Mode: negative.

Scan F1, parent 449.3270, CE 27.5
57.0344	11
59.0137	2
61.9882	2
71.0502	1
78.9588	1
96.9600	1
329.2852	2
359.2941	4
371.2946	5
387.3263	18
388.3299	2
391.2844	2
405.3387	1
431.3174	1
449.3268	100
Likely formula C27H46O5 ([M-H]-, ion C27H45O5-). (p = 0.99).
Ranked candidates for C27H46O5 [M-H]-: CC(O)(CCC(=O)O)C1CCC2(C)C1C(O)CC1C3(C)CCC(O)C(C)(C)C3CCC12C: 0.05 | CC(C)(O)C1CCC2(C)C(CCC3C(C4(C)CCC(O)O4)CCC32C)C1(C)CCC(=O)O (in silico): 0.05 | CCC1C(O)C2C3CCC(C(C)CCC(=O)O)C3(C)CC(O)C2C2(C)CCC(O)CC12C: 0.04 | CCC1C(O)C2C(CC(O)C3(C)C(C(C)CCC(=O)O)CCC23)C2(C)CCC(C)(O)CC12: 0.03 | none of these: 0.83
Assigned peaks: m/z 57.0344 C3H5O- | m/z 59.0137 C2H3O2- | m/z 71.0502 C4H7O- | m/z 329.2852 C23H37O- | m/z 387.3263 C26H43O2- loss of CH2O3 | m/z 405.3387 C26H45O3- loss of CO2 | m/z 431.3174 C27H43O4- loss of H2O | m/z 449.3268 precursor

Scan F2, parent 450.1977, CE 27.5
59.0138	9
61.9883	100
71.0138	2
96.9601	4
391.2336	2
Precursor ion composition C19H32NO11-; no structure assigned.
Assigned peaks: m/z 59.0138 C2H3O2-

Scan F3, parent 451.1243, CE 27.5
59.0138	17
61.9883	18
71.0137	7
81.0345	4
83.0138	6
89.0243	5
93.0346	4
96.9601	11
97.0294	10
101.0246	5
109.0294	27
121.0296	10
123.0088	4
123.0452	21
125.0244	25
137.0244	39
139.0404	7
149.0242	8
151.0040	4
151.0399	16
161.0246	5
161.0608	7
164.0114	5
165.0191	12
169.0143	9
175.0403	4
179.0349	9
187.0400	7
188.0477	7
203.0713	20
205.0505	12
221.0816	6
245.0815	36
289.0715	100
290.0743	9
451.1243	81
The ion is C21H23O11-. (p = 1.00).
Assigned peaks: m/z 59.0138 C2H3O2- | m/z 71.0137 C3H3O2- | m/z 83.0138 C4H3O2- | m/z 89.0243 C3H5O3- | m/z 97.0294 C5H5O2- | m/z 101.0246 C4H5O3- | m/z 109.0294 C6H5O2- | m/z 121.0296 C7H5O2- | m/z 123.0452 C7H7O2- | m/z 125.0244 C6H5O3- | m/z 137.0244 C7H5O3- | m/z 139.0404 C7H7O3- | m/z 149.0242 C8H5O3- | m/z 151.0399 C8H7O3- | m/z 161.0246 C9H5O3- | m/z 161.0608 C10H9O2- | m/z 165.0191 C8H5O4- | m/z 169.0143 C7H5O5- | m/z 175.0403 C10H7O3- | m/z 179.0349 C9H7O4- | m/z 187.0400 C11H7O3- | m/z 203.0713 C12H11O3- | m/z 205.0505 C11H9O4- | m/z 221.0816 C12H13O4- | m/z 245.0815 C14H13O4- | m/z 289.0715 C15H13O6- | m/z 451.1243 precursor

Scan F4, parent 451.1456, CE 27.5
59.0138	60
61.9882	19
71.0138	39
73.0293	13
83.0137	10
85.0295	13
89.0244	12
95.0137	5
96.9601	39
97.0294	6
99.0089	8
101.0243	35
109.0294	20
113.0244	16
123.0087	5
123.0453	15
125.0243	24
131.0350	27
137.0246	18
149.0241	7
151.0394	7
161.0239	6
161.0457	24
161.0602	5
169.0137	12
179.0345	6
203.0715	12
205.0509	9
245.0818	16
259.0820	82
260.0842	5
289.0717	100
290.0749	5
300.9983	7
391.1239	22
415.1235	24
Best ion formula, uncertain: C18H27O13-. (p = 0.76).
Assigned peaks: m/z 59.0138 C2H3O2- | m/z 71.0138 C3H3O2- | m/z 73.0293 C3H5O2- | m/z 83.0137 C4H3O2- | m/z 85.0295 C4H5O2- | m/z 89.0244 C3H5O3- | m/z 95.0137 C5H3O2- | m/z 97.0294 C5H5O2- | m/z 99.0089 C4H3O3- | m/z 101.0243 C4H5O3- | m/z 109.0294 C6H5O2- | m/z 113.0244 C5H5O3- | m/z 123.0453 C7H7O2- | m/z 125.0243 C6H5O3- | m/z 131.0350 C5H7O4- | m/z 137.0246 C7H5O3- | m/z 149.0241 C8H5O3- | m/z 161.0239 C9H5O3- | m/z 161.0457 C6H9O5- | m/z 169.0137 C7H5O5- | m/z 179.0345 C9H7O4- | m/z 203.0715 C12H11O3- | m/z 205.0509 C11H9O4- | m/z 245.0818 C14H13O4- | m/z 259.0820 C11H15O7- | m/z 289.0717 C15H13O6- | m/z 391.1239 C16H23O11- loss of C2H4O2

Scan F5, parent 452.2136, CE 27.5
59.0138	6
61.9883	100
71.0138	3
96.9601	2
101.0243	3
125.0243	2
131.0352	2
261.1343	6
Precursor ion composition C19H34NO11-; no structure assigned.
Assigned peaks: m/z 59.0138 C2H3O2- | m/z 261.1343 C12H21O6-

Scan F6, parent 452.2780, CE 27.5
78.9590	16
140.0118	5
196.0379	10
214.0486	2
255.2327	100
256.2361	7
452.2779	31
LPE 16:0, C21H44NO7P, [M-H]-; lysophosphatidylethanolamine by its class-specific fragments.
Assigned peaks: m/z 78.9590 O3P- | m/z 140.0118 C2H7NO4P- | m/z 196.0379 C5H11NO5P- | m/z 255.2327 C16H31O2- | m/z 452.2779 precursor

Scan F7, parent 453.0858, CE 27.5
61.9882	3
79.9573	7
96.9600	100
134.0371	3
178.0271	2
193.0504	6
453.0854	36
Likely formula C20H22O10S ([M-H]-, ion C20H21O10S-). (p = 0.93).
Assigned peaks: m/z 96.9600 HO4S- | m/z 193.0504 C10H9O4- | m/z 453.0854 precursor

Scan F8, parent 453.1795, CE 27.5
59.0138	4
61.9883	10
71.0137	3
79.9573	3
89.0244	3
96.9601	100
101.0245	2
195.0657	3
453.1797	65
Likely formula C19H34O10S ([M-H]-, ion C19H33O10S-). (p = 0.97).
Assigned peaks: m/z 59.0138 C2H3O2- | m/z 96.9601 HO4S- | m/z 453.1797 precursor

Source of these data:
Organism listed for the study: Camellia sinensis
Acquired on: Q Exactive
Data set: Reference metabolome of Camellia sinensis, several tissues, redundant spectra removed
